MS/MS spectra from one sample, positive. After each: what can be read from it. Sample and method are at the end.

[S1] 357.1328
ms2 = [(55.0187, 18, "C3H3O+"), (137.0595, 100, "C8H9O2+"), (139.0389, 20, "C7H7O3+"), (161.0594, 32, "C10H9O2+ (loss of C10H12O4)"), (165.0547, 48, "C9H9O3+ (loss of C11H12O3)"), (218.0726, 23, "C16H10O+•"), (219.0811, 31, "C16H11O+ (loss of C4H10O5)"), (246.0675, 20, "C17H10O2+•"), (247.0752, 36, "C17H11O2+ (loss of C3H10O4)"), (261.0907, 38, "C18H13O2+ (loss of C2H8O4)"), (277.0850, 24), (279.1010, 19, "C18H15O3+ (loss of C2H6O3)"), (289.0861, 56, "C19H13O3+ (loss of CH8O3)"), (307.0959, 96, "C19H15O4+ (loss of CH6O2)"), (321.1116, 83, "C20H17O4+ (loss of 2 H2O)"), (327.1225, 28, "C19H19O5+ (loss of CH2O)"), (339.1223, 58, "C20H19O5+ (loss of H2O)"), (357.1334, 38, "C20H21O6+ precursor")]
Annotation: Ion formula C20H21O6+; adduct and structure open. Estimated probability 1.00. CE 27.5.

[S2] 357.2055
ms2 = [(57.0707, 4, "C4H9+"), (91.0546, 5, "C7H7+"), (95.0859, 6, "C7H11+"), (105.0701, 10, "C8H9+"), (107.0857, 13, "C8H11+"), (121.1013, 4, "C9H13+"), (133.1011, 11, "C10H13+"), (177.0545, 10, "C10H9O3+ (loss of C12H20O)"), (177.0907, 8, "C11H13O2+ (loss of C11H16O2)"), (219.1013, 48, "C13H15O3+ (loss of C9H14O)"), (237.1117, 88, "C13H17O4+ (loss of C9H12)"), (263.1277, 4, "C15H19O4+ (loss of C7H10)"), (283.1326, 8, "C18H19O3+ (loss of C4H10O)"), (297.1483, 4, "C19H21O3+ (loss of C3H8O)"), (301.1430, 4, "C18H21O4+ (loss of C4H8)"), (315.1587, 7, "C19H23O4+ (loss of C3H6)"), (339.1949, 8, "C22H27O3+ (loss of H2O)"), (357.2053, 100, "C22H29O4+ precursor")]
Annotation: Ion formula C22H29O4+; adduct and structure open. Estimated probability 1.00. CE 27.5.

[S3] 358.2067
ms2 = [(69.0342, 3), (70.0659, 5), (73.0291, 2), (73.0655, 32, "C4H9O+"), (85.0289, 13, "C4H5O2+"), (89.0602, 26, "C4H9O2+"), (91.0758, 3), (97.0288, 4), (117.0912, 32, "C6H13O2+"), (127.0391, 2), (132.0808, 3), (133.0860, 13, "C6H13O3+"), (160.0758, 3), (163.0389, 4), (164.0421, 3), (178.0858, 3), (179.1276, 100, "C8H19O4+ (loss of C6H13NO5)"), (190.0863, 5, "C11H12NO2+ (loss of C3H20O7)")]
Annotation: Likely formula C14H28O9 ([M+NH4]+, ion C14H32NO9+). Likely class: Organooxygen compounds. Estimated probability 0.99. CE 27.5.
Candidates for C14H28O9 [M+NH4]+, with the chance of each: CCOCCOCCOCCOC1OC(CO)C(O)C(O)C1O (in silico), p=18%; not listed, p=82%

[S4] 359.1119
ms2 = [(59.0499, 8, "C3H7O+"), (268.0363, 47, "C15H8O5+•"), (269.0403, 2), (283.0596, 100, "C16H11O5+ (loss of C3H8O2)"), (284.0628, 4), (313.1062, 2), (313.1435, 2), (327.1217, 2), (341.0655, 3)]
Annotation: Ion formula probably C19H19O7+. Estimated probability 0.80. CE 27.5.
Candidates for C19H18O7 [M+H]+, with the chance of each: COc1cc(-c2cc(=O)c3c(OC)c(CO)c(CO)cc3o2)ccc1O, p=4%; COc1cc2c(cc1OC)C(=O)c1c(cc(OC)c(OC)c1OC)C2=O, p=4%; COc1ccc(C=C2Oc3c(cc(OC)c(OC)c3OC)C2=O)cc1O, p=4%; not listed, p=88%

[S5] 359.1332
ms2 = [(85.0290, 26, "C4H5O2+"), (113.0599, 19), (123.0442, 11), (151.0752, 19, "C9H11O2+"), (175.0753, 28, "C11H11O2+ (loss of C5H12O7)"), (179.0701, 51, "C10H11O3+ (loss of C6H12O6)"), (191.0701, 14, "C11H11O3+ (loss of C5H12O6)"), (197.0807, 100, "C10H13O4+ (loss of C6H10O5)"), (203.0701, 25), (209.0808, 19, "C11H13O4+ (loss of C5H10O5)"), (221.0806, 38, "C12H13O4+ (loss of C4H10O5)"), (239.0912, 24, "C12H15O5+ (loss of C4H8O4)"), (257.0805, 15, "C15H13O4+ (loss of CH10O5)"), (263.0912, 38, "C14H15O5+ (loss of C2H8O4)"), (275.0911, 28, "C15H15O5+ (loss of CH8O4)"), (287.0914, 18, "C16H15O5+ (loss of H8O4)"), (305.1013, 10, "C16H17O6+ (loss of 3 H2O)"), (323.1118, 12)]
Annotation: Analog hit: a known compound | CC(=O)c1c(C)cc(OC2OC(CO)C(O)C(O)C2O)cc1O | [M+H]+ | delta +30.0106 | +CH2O. Likely C16H22O9, observed as [M+H]+. The scaffold is a hypothesis. CE 27.5.

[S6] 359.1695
ms2 = [(69.0342, 11, "C4H5O+"), (81.0341, 7, "C5H5O+"), (85.0290, 37, "C4H5O2+"), (97.0287, 12, "C5H5O2+"), (105.0702, 6, "C8H9+"), (107.0858, 53, "C8H11+"), (109.1014, 8, "C8H13+"), (127.0389, 9, "C6H7O3+"), (133.1011, 22, "C10H13+"), (135.1168, 10, "C10H15+"), (137.0233, 8, "C7H5O3+"), (137.0958, 7, "C9H13O+"), (145.0495, 8, "C6H9O4+"), (161.0959, 8, "C11H13O+ (loss of C6H14O7)"), (179.1065, 23, "C11H15O2+ (loss of C6H12O6)"), (197.0793, 8), (197.1171, 100, "C11H17O3+ (loss of C6H10O5)"), (359.1676, 8, "C17H27O8+ precursor")]
Annotation: Likely formula C17H26O8 ([M+H]+, ion C17H27O8+). Estimated probability 0.98. CE 27.5.
Candidates for C17H26O8 [M+H]+, with the chance of each: CC1(C)CC(OC2OC(CO)C(O)C(O)C2O)CC2(C)OC(=O)C=C12, p=38%; not listed, p=62%

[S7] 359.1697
ms2 = [(69.0342, 5, "C4H5O+"), (85.0289, 10, "C4H5O2+"), (87.0446, 3), (97.0289, 4, "C5H5O2+"), (121.0286, 3), (127.0391, 2), (138.0675, 2), (153.0909, 24, "C9H13O2+"), (179.1064, 9, "C11H15O2+ (loss of C6H12O6)"), (180.0873, 2), (197.1171, 100, "C11H17O3+ (loss of C6H10O5)"), (198.1204, 3), (359.1700, 15, "C17H27O8+ precursor")]
Annotation: Likely formula C17H26O8 ([M+H]+, ion C17H27O8+). Estimated probability 0.97. CE 27.5.

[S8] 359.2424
ms2 = [(55.0551, 28, "C4H7+"), (67.0549, 44, "C5H7+"), (69.0706, 28, "C5H9+"), (79.0548, 38, "C6H7+"), (81.0704, 48, "C6H9+"), (83.0861, 23, "C6H11+"), (91.0547, 42, "C7H7+"), (93.0703, 54, "C7H9+"), (95.0859, 36, "C7H11+"), (105.0701, 26, "C8H9+"), (107.0859, 34, "C8H11+"), (119.0857, 27, "C9H11+"), (121.1013, 58, "C9H13+"), (133.1011, 32, "C10H13+"), (249.1848, 100, "C16H25O2+ (loss of C3H10O4)"), (287.0545, 28), (341.2323, 60, "C19H33O5+ (loss of H2O)"), (359.2446, 65, "C19H35O6+ precursor")]
Annotation: Ion formula C19H35O6+; adduct and structure open. Estimated probability 0.99. CE 27.5.

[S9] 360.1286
ms2 = [(85.0289, 4), (121.0288, 2), (133.0283, 2), (135.0443, 2), (149.0233, 100, "C8H5O3+"), (150.0271, 3), (163.0389, 70, "C9H7O3+ (loss of C6H15NO6)"), (164.0423, 2), (181.0495, 38, "C9H9O4+ (loss of C6H13NO5)")]
Annotation: Likely formula C15H18O9 ([M+NH4]+, ion C15H22NO9+). Likely class: Organooxygen compounds. Estimated probability 1.00. CE 27.5.
Candidates for C15H18O9 [M+NH4]+, with the chance of each: COC(=O)c1ccccc1C(=O)OC1OC(CO)C(O)C(O)C1O (in silico), p=15%; not listed, p=85%

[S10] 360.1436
ms2 = [(70.0659, 4), (85.0290, 4), (123.0442, 29, "C7H7O2+"), (147.0438, 8, "C9H7O2+"), (163.0752, 16, "C10H11O2+ (loss of C9H11NO4)"), (165.0547, 4), (173.0595, 5, "C11H9O2+ (loss of C8H13NO4)"), (179.0703, 5, "C10H11O3+ (loss of C9H11NO3)"), (190.0863, 10, "C11H12NO2+ (loss of C8H10O4)"), (191.0701, 56, "C11H11O3+ (loss of C8H11NO3)"), (198.1220, 4), (208.0967, 100, "C11H14NO3+ (loss of C8H8O3)"), (285.0390, 19), (289.0345, 4), (325.1063, 4, "C19H17O5+ (loss of H2O + NH3)"), (342.1333, 4, "C19H20NO5+ (loss of H2O)"), (343.0804, 5), (360.1437, 37, "C19H22NO6+ precursor")]
Annotation: Ion formula C19H22NO6+; adduct and structure open. Likely class: Flavonoids. Estimated probability 0.99. CE 27.5.

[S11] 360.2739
ms2 = [(55.0550, 35, "C4H7+"), (67.0550, 65, "C5H7+"), (69.0706, 41, "C5H9+"), (71.0498, 100, "C4H7O+"), (79.0548, 64, "C6H7+"), (81.0704, 57, "C6H9+"), (93.0703, 79, "C7H9+"), (95.0859, 46, "C7H11+"), (97.1016, 24, "C7H13+"), (105.0702, 25, "C8H9+"), (107.0857, 55, "C8H11+"), (109.1014, 49, "C8H13+"), (121.1013, 68, "C9H13+"), (153.1272, 37, "C10H17O+"), (173.1173, 81, "C9H17O3+ (loss of C10H21NO2)"), (189.1117, 28, "C9H17O4+ (loss of C10H21NO)"), (227.1638, 62, "C13H23O3+ (loss of C6H15NO2)"), (275.2000, 65, "C18H27O2+ (loss of CH11NO3)")]
Annotation: Likely formula C19H34O5 ([M+NH4]+, ion C19H38NO5+). Likely class: Fatty Acyls. Estimated probability 0.94. CE 27.5.

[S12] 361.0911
ms2 = [(69.9746, 3), (160.0518, 1), (165.0181, 2, "C8H5O4+ (loss of C10H12O4)"), (188.0467, 2), (215.0337, 2, "C12H7O4+ (loss of C6H10O4)"), (216.0412, 14, "C12H8O4+•"), (233.0450, 2, "C12H9O5+ (loss of C6H8O3)"), (244.0363, 24, "C13H8O5+•"), (261.0391, 23, "C13H9O6+ (loss of C5H8O2)"), (272.0311, 25, "C14H8O6+•"), (273.0383, 2), (275.0186, 1), (276.0263, 7, "C13H8O7+•"), (285.0389, 12, "C15H9O6+ (loss of C3H8O2)"), (289.0338, 40, "C14H9O7+ (loss of C4H8O)"), (290.0414, 29, "C14H10O7+•"), (291.0494, 13, "C14H11O7+ (loss of C4H6O)"), (361.0911, 100, "C18H17O8+ precursor")]
Annotation: Likely formula C18H16O8 ([M+H]+, ion C18H17O8+). Estimated probability 0.95. CE 27.5.

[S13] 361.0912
ms2 = [(59.0499, 11, "C3H7O+"), (229.0497, 4, "C13H9O4+ (loss of C5H8O4)"), (257.0440, 12, "C14H9O5+ (loss of C4H8O3)"), (260.0319, 2), (273.0388, 2), (285.0390, 100, "C15H9O6+ (loss of C3H8O2)"), (286.0430, 5), (289.0347, 3), (343.0795, 4), (343.1887, 2), (361.0905, 5, "C18H17O8+ precursor")]
Annotation: Likely formula C18H16O8 ([M+H]+, ion C18H17O8+). Likely class: Benzopyrans. Estimated probability 0.97. CE 27.5.

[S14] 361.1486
ms2 = [(79.0548, 8, "C6H7+"), (81.0703, 3), (85.0290, 5, "C4H5O2+"), (91.0547, 6, "C7H7+"), (93.0703, 15, "C7H9+"), (95.0495, 4), (97.0286, 2), (121.0649, 18, "C8H9O+"), (123.0806, 8, "C8H11O+"), (139.0753, 15, "C8H11O2+"), (147.0438, 6, "C9H7O2+"), (149.0598, 6, "C9H9O2+"), (167.0702, 100, "C9H11O3+ (loss of C7H14O6)"), (168.0736, 3), (169.0258, 2), (185.0806, 3), (199.0962, 31, "C10H15O4+ (loss of C6H10O5)"), (215.0527, 4)]
Annotation: Likely formula C16H24O9 ([M+H]+, ion C16H25O9+). Estimated probability 0.94. CE 27.5.
Candidates for C16H24O9 [M+H]+, with the chance of each: COC(=O)C1=COC(OC2OC(CO)C(O)C(O)C2O)C2CCCC12 (in silico), p=13%; not listed, p=87%

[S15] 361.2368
ms2 = [(83.0132, 5, "C4H3O2+"), (107.0859, 6, "C8H11+"), (121.1012, 5, "C9H13+"), (135.0804, 5, "C9H11O+"), (163.0754, 5, "C10H11O2+ (loss of C12H22O2)"), (177.0546, 5, "C10H9O3+ (loss of C12H24O)"), (177.0908, 13, "C11H13O2+ (loss of C11H20O2)"), (191.1067, 5, "C12H15O2+ (loss of C10H18O2)"), (201.0912, 4, "C13H13O2+ (loss of C9H20O2)"), (203.0700, 7, "C12H11O3+ (loss of C10H22O)"), (205.0857, 16, "C12H13O3+ (loss of C10H20O)"), (219.1014, 56, "C13H15O3+ (loss of C9H18O)"), (221.0813, 5, "C12H13O4+ (loss of C10H20)"), (223.0963, 16, "C12H15O4+ (loss of C10H18)"), (237.1118, 100, "C13H17O4+ (loss of C9H16)"), (238.1154, 5), (343.1899, 31), (361.2343, 6, "C22H33O4+ precursor")]
Annotation: Likely formula C22H32O4 ([M+H]+, ion C22H33O4+). Estimated probability 0.93. CE 27.5.

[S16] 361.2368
ms2 = [(69.0706, 100, "C5H9+"), (93.0703, 22, "C7H9+"), (107.0858, 34, "C8H11+"), (109.1015, 47, "C8H13+"), (121.1014, 21, "C9H13+"), (123.1169, 30, "C9H15+"), (133.1011, 21, "C10H13+"), (135.1167, 33, "C10H15+"), (153.0546, 70, "C8H9O3+"), (165.0546, 66, "C9H9O3+ (loss of C13H24O)"), (205.0860, 35, "C12H13O3+ (loss of C10H20O)"), (217.0858, 24, "C13H13O3+ (loss of C9H20O)"), (221.1165, 27, "C13H17O3+ (loss of C9H16O)"), (223.0960, 30, "C12H15O4+ (loss of C10H18)"), (235.0964, 60, "C13H15O4+ (loss of C9H18)"), (287.1636, 37, "C18H23O3+ (loss of C4H10O)"), (293.1748, 25, "C17H25O4+ (loss of C5H8)"), (343.1894, 61)]
Annotation: Ion formula C22H33O4+; adduct and structure open. Estimated probability 1.00. CE 27.5.

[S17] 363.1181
ms2 = [(167.0708, 4, "C9H11O3+ (loss of C8H8N2O4)"), (178.0498, 11, "C9H8NO3+ (loss of C8H11NO4)"), (184.0753, 5, "C12H10NO+ (loss of C5H9NO6)"), (201.1020, 12, "C12H13N2O+ (loss of C5H6O6)"), (211.0861, 4, "C13H11N2O+ (loss of C4H8O6)"), (212.0708, 4, "C13H10NO2+ (loss of C4H9NO5)"), (229.0969, 41, "C13H13N2O2+ (loss of C4H6O5)"), (253.0973, 5, "C15H13N2O2+ (loss of C2H6O5)"), (257.0918, 28, "C14H13N2O3+ (loss of C3H6O4)"), (275.1023, 16, "C14H15N2O4+ (loss of C3H4O3)"), (281.0916, 10, "C16H13N2O3+ (loss of CH6O4)"), (283.1070, 4, "C16H15N2O3+ (loss of CH4O4)"), (285.0863, 7, "C15H13N2O4+ (loss of C2H6O3)"), (303.0973, 8, "C15H15N2O5+ (loss of C2H4O2)"), (309.0863, 7, "C17H13N2O4+ (loss of 3 H2O)"), (327.0969, 9, "C17H15N2O5+ (loss of 2 H2O)"), (345.1077, 36, "C17H17N2O6+ (loss of H2O)"), (363.1182, 100, "C17H19N2O7+ precursor")]
Annotation: Likely formula C17H18N2O7 ([M+H]+, ion C17H19N2O7+). Estimated probability 0.94. CE 27.5.

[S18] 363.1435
ms2 = [(53.0394, 3), (93.0702, 3), (95.0496, 6, "C6H7O+"), (95.0860, 6, "C7H11+"), (105.0338, 100, "C7H5O+"), (106.0371, 3), (121.0650, 3), (123.0805, 4), (149.0599, 2), (167.0703, 4, "C9H11O3+ (loss of C10H12O4)"), (191.0699, 2), (205.0495, 4, "C11H9O4+ (loss of C8H14O3)"), (209.0806, 4, "C11H13O4+ (loss of C8H10O3)"), (241.1236, 3), (269.1169, 18, "C17H17O3+ (loss of C2H6O4)"), (313.1066, 24, "C18H17O5+ (loss of CH6O2)"), (345.1331, 7, "C19H21O6+ (loss of H2O)"), (345.2026, 2)]
Annotation: Ion formula C19H23O7+; adduct and structure open. Estimated probability 0.99. CE 27.5.

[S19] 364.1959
ms2 = [(57.0343, 6, "C3H5O+"), (75.0447, 22, "C3H7O2+"), (79.0548, 6, "C6H7+"), (81.0704, 6, "C6H9+"), (85.0289, 6, "C4H5O2+"), (91.0546, 9, "C7H7+"), (93.0703, 100, "C7H9+"), (95.0860, 4, "C7H11+"), (105.0703, 4, "C8H9+"), (107.0859, 9, "C8H11+"), (109.1014, 5), (111.0806, 12, "C7H11O+"), (121.1013, 62, "C9H13+"), (123.1169, 4, "C9H15+"), (139.1116, 14, "C9H15O+"), (149.0959, 19, "C10H13O+"), (167.1066, 70, "C10H15O2+ (loss of C6H15NO6)"), (185.1169, 7, "C10H17O3+ (loss of C6H13NO5)")]
Annotation: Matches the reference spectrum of [(2S,3R,4S,5S,6R)-3,4,5-trihydroxy-6-(hydroxymethyl)oxan-2-yl] (2E,6E)-8-hydroxy-2,6-dimethylocta-2,6-dienoate. Formula C16H26O8, ion [M+NH4]+, structure CC(=CCO)CCC=C(C)C(=O)OC1OC(CO)C(O)C(O)C1O. Stereochemistry is not determined. Belongs to Lipids and lipid-like molecules / Prenol lipids. CE 27.5.

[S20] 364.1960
ms2 = [(60.0452, 9), (67.0549, 15, "C5H7+"), (69.0342, 4), (79.0548, 7, "C6H7+"), (81.0704, 8, "C6H9+"), (83.0496, 5, "C5H7O+"), (85.0289, 12, "C4H5O2+"), (93.0703, 12, "C7H9+"), (95.0859, 8, "C7H11+"), (97.0288, 3), (107.0858, 4), (111.0443, 31, "C6H7O2+"), (121.1013, 22, "C9H13+"), (125.0597, 9, "C7H9O2+"), (145.0491, 6, "C6H9O4+"), (149.0959, 16, "C10H13O+"), (167.1066, 100, "C10H15O2+ (loss of C6H15NO6)"), (346.2584, 8)]
Annotation: Ion formula C16H30NO8+; adduct and structure open. Estimated probability 1.00. CE 27.5.

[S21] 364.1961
ms2 = [(69.0706, 16, "C5H9+"), (71.0498, 52, "C4H7O+"), (81.0704, 7, "C6H9+"), (85.0289, 13, "C4H5O2+"), (93.0703, 10, "C7H9+"), (95.0860, 8, "C7H11+"), (97.0652, 15, "C6H9O+"), (107.0858, 30, "C8H11+"), (115.0754, 37, "C6H11O2+"), (121.0648, 10, "C8H9O+"), (121.1012, 29, "C9H13+"), (125.0962, 8, "C8H13O+"), (139.1115, 27, "C9H15O+"), (149.0959, 10, "C10H13O+"), (167.0701, 8, "C9H11O3+ (loss of C7H19NO5)"), (167.1065, 100, "C10H15O2+ (loss of C6H15NO6)"), (185.1170, 65, "C10H17O3+ (loss of C6H13NO5)"), (275.0004, 19)]
Annotation: Likely formula C16H26O8 ([M+NH4]+, ion C16H30NO8+). Estimated probability 0.96. CE 27.5.

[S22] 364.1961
ms2 = [(67.0549, 6, "C5H7+"), (75.0447, 7, "C3H7O2+"), (79.0548, 9, "C6H7+"), (81.0704, 14, "C6H9+"), (85.0289, 13, "C4H5O2+"), (91.0545, 5, "C7H7+"), (93.0703, 58, "C7H9+"), (95.0858, 8, "C7H11+"), (105.0703, 6, "C8H9+"), (107.0858, 13, "C8H11+"), (111.0444, 10), (111.0806, 7, "C7H11O+"), (121.1013, 100, "C9H13+"), (123.1170, 9, "C9H15+"), (125.0598, 5, "C7H9O2+"), (139.1115, 21, "C9H15O+"), (149.0961, 16, "C10H13O+"), (167.1066, 76, "C10H15O2+ (loss of C6H15NO6)")]
Annotation: Level 2: [(2S,3R,4S,5S,6R)-3,4,5-trihydroxy-6-(hydroxymethyl)oxan-2-yl] (2E,6E)-8-hydroxy-2,6-dimethylocta-2,6-dienoate | C16H26O8 | [M+NH4]+ | CC(=CCO)CCC=C(C)C(=O)OC1OC(CO)C(O)C(O)C1O Isomers are not excluded. CE 27.5.

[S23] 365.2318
ms2 = [(55.0550, 27, "C4H7+"), (67.0549, 33, "C5H7+"), (69.0341, 14, "C4H5O+"), (69.0706, 40, "C5H9+"), (79.0548, 25, "C6H7+"), (81.0704, 27, "C6H9+"), (91.0546, 14, "C7H7+"), (93.0702, 20, "C7H9+"), (97.0287, 18, "C5H5O2+"), (97.1016, 16, "C7H13+"), (105.0702, 13, "C8H9+"), (107.0857, 18, "C8H11+"), (119.0857, 14, "C9H11+"), (223.1324, 28, "C13H19O3+ (loss of C8H14O2)"), (273.1845, 17, "C18H25O2+ (loss of C3H8O3)"), (285.1006, 19), (291.1949, 100, "C18H27O3+ (loss of C3H6O2)"), (365.2318, 58, "C21H33O5+ precursor")]
Annotation: Ion formula C21H33O5+; adduct and structure open. Estimated probability 0.99. CE 27.5.

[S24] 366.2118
ms2 = [(67.0549, 7, "C5H7+"), (69.0341, 3, "C4H5O+"), (69.0706, 42, "C5H9+"), (69.9184, 6), (71.0499, 7, "C4H7O+"), (81.0704, 7, "C6H9+"), (85.0290, 9, "C4H5O2+"), (95.0859, 2, "C7H11+"), (107.0858, 9, "C8H11+"), (109.1014, 100, "C8H13+"), (113.0599, 4, "C6H9O2+"), (123.1169, 20, "C9H15+"), (127.1117, 20, "C8H15O+"), (133.1011, 3, "C10H13+"), (139.0386, 6), (151.1118, 12, "C10H15O+"), (169.1222, 31, "C10H17O2+ (loss of C6H15NO6)"), (187.1327, 25)]
Annotation: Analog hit: 2-[2-[(Z)-pent-2-enyl]-3-[3,4,5-trihydroxy-6-(hydroxymethyl)oxan-2-yl]oxycyclopentyl]acetic acid | CCC=CCC1C(CC(=O)O)CCC1OC1OC(CO)C(O)C(O)C1O | [M+NH4]+ | delta -26.0157 | -C2H2. Likely C16H28O8, observed as [M+NH4]+. Treat the relationship as a lead only. CE 27.5.

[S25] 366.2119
ms2 = [(57.0343, 5, "C3H5O+"), (60.0452, 8), (67.0549, 5, "C5H7+"), (69.0706, 31, "C5H9+"), (71.0498, 6, "C4H7O+"), (81.0705, 17, "C6H9+"), (85.0289, 8, "C4H5O2+"), (93.0703, 5, "C7H9+"), (95.0860, 4, "C7H11+"), (97.0652, 8, "C6H9O+"), (107.0858, 16, "C8H11+"), (109.1014, 7, "C8H13+"), (123.1169, 9, "C9H15+"), (127.1120, 11, "C8H15O+"), (133.1013, 8, "C10H13+"), (151.1117, 18, "C10H15O+"), (169.1223, 100, "C10H17O2+ (loss of C6H15NO6)"), (348.2747, 4)]
Annotation: Ion formula C16H32NO8+; adduct and structure open. Estimated probability 0.99. CE 27.5.

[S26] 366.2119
ms2 = [(55.0550, 9, "C4H7+"), (67.0550, 17, "C5H7+"), (69.0706, 8, "C5H9+"), (71.0499, 8, "C4H7O+"), (81.0705, 77, "C6H9+"), (85.0290, 12, "C4H5O2+"), (85.0654, 13, "C5H9O+"), (93.0703, 9, "C7H9+"), (95.0496, 6, "C6H7O+"), (95.0859, 17, "C7H11+"), (97.1016, 8, "C7H13+"), (109.1014, 17, "C8H13+"), (123.1169, 74, "C9H15+"), (127.1117, 15), (133.1012, 5, "C10H13+"), (151.1117, 17, "C10H15O+"), (169.1222, 100, "C10H17O2+ (loss of C6H15NO6)"), (187.1328, 81, "C10H19O3+ (loss of C6H13NO5)")]
Annotation: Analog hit: [(2S,3R,4S,5S,6R)-3,4,5-trihydroxy-6-(hydroxymethyl)oxan-2-yl] (2E,6E)-8-hydroxy-2,6-dimethylocta-2,6-dienoate | CC(=CCO)CCC=C(C)C(=O)OC1OC(CO)C(O)C(O)C1O | [M+NH4]+ | delta +2.0157 | +H2. That gives C16H28O8 ([M+NH4]+). The link is tentative. CE 27.5.

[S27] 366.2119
ms2 = [(67.0551, 10, "C5H7+"), (69.0342, 6, "C4H5O+"), (71.0499, 5, "C4H7O+"), (81.0704, 29, "C6H9+"), (85.0290, 11, "C4H5O2+"), (93.0703, 12, "C7H9+"), (95.0859, 56, "C7H11+"), (99.0446, 9, "C5H7O2+"), (109.1014, 20, "C8H13+"), (113.0598, 8), (120.0808, 5), (123.1169, 53, "C9H15+"), (133.1012, 9, "C10H13+"), (151.1116, 43, "C10H15O+"), (169.1222, 100, "C10H17O2+ (loss of C6H15NO6)"), (173.1285, 7), (191.0809, 7), (209.0440, 5)]
Annotation: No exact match. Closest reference: [(2S,3R,4S,5S,6R)-3,4,5-trihydroxy-6-(hydroxymethyl)oxan-2-yl] (2E,6E)-8-hydroxy-2,6-dimethylocta-2,6-dienoate, CC(=CCO)CCC=C(C)C(=O)OC1OC(CO)C(O)C(O)C1O ([M+NH4]+ 364.1966), shifted by +2.0157 (+H2). That gives C16H28O8 ([M+NH4]+). Treat the relationship as a lead only. CE 27.5.

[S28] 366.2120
ms2 = [(67.0550, 9, "C5H7+"), (69.0706, 44, "C5H9+"), (71.0499, 4), (81.0705, 6, "C6H9+"), (85.0289, 5, "C4H5O2+"), (95.0860, 24, "C7H11+"), (107.0858, 9, "C8H11+"), (109.1014, 100, "C8H13+"), (113.0596, 3), (113.0963, 53, "C7H13O+"), (123.1170, 15, "C9H15+"), (127.1118, 25, "C8H15O+"), (133.1014, 3), (151.1117, 11, "C10H15O+"), (169.1221, 33, "C10H17O2+ (loss of C6H15NO6)"), (180.0865, 2), (187.1326, 38, "C10H19O3+ (loss of C6H13NO5)")]
Annotation: Likely formula C16H28O8 ([M+NH4]+, ion C16H32NO8+). Estimated probability 0.98. CE 27.5.

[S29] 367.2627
ms2 = [(67.0550, 38, "C5H7+"), (79.0549, 38, "C6H7+"), (81.0705, 56, "C6H9+"), (91.0547, 50, "C7H7+"), (93.0704, 75, "C7H9+"), (95.0860, 62, "C7H11+"), (105.0702, 89, "C8H9+"), (107.0858, 54, "C8H11+"), (109.1016, 46, "C8H13+"), (119.0857, 100, "C9H11+"), (121.1014, 47, "C9H13+"), (131.0855, 57, "C10H11+"), (133.1012, 63, "C10H13+"), (143.0855, 42, "C11H11+"), (145.1013, 67, "C11H13+"), (157.1011, 57, "C12H13+"), (161.0962, 51, "C11H13O+"), (367.2637, 39, "C25H35O2+ precursor")]
Annotation: Ion formula C25H35O2+; adduct and structure open. Likely class: Prenol lipids. Estimated probability 0.99. CE 27.5.

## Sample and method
Species named by the depositors: Hypericum longistylum
Instrument: Q Exactive
Title: Reference metabolome of Hypericum longistylum, several tissues, redundant spectra removed
